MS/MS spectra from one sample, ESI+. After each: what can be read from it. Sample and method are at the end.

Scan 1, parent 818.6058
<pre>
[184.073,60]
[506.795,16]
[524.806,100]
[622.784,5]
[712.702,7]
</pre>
ether phosphatidylcholine; PC O-40:7; C48H84NO7P; [M+H]+. Only the total of carbons and double bonds is known. RT 12.0 min.

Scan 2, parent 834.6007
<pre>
[116.071,100] (C5H10NO2+)
[117.074,11]
[184.073,52]
[211.900,5]
[211.914,19]
[211.926,4]
[211.953,4]
[575.503,19] (C37H67O4+)
[576.507,99]
</pre>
phosphatidylcholine; PC 40:6; C48H84NO8P; [M+H]+. Only the total of carbons and double bonds is known. RT 12.1 min.

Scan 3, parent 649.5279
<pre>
[184.073,100]
[589.472,11] (C32H66N2O5P+ (loss of C3H8O))
</pre>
Lipid: SM 30:0;O2 (C35H73N2O6P, [M+H]+). Sum composition; the individual chains are not resolved. RT 12.1 min.

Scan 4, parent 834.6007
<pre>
[116.071,93] (C5H10NO2+)
[117.074,12]
[184.073,67]
[575.503,21] (C37H67O4+)
[576.507,100]
</pre>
Level 3: PC 40:6 | C48H84NO8P | [M+H]+. Sum composition; the individual chains are not resolved. RT 12.2 min.

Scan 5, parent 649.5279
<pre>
[184.073,100]
[211.908,30]
[211.922,6]
[211.933,8]
[211.942,10]
[211.951,8]
[211.960,5]
[338.238,5]
[589.471,20] (C32H66N2O5P+ (loss of C3H8O))
</pre>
[M+H]+ of SM 30:0;O2, C35H73N2O6P (rule-based lipid annotation). RT 12.2 min.

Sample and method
Organism: Saccharomyces cerevisiae
Mass spectrometer: Q Exactive
Method: LC-MS PRM, Q Exactive HF, C18 reverse phase
Material: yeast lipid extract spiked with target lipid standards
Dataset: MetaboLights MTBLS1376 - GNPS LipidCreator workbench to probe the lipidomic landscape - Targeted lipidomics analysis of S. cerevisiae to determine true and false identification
Keywords: GNPS Metabolomics MetaboLights
Accession: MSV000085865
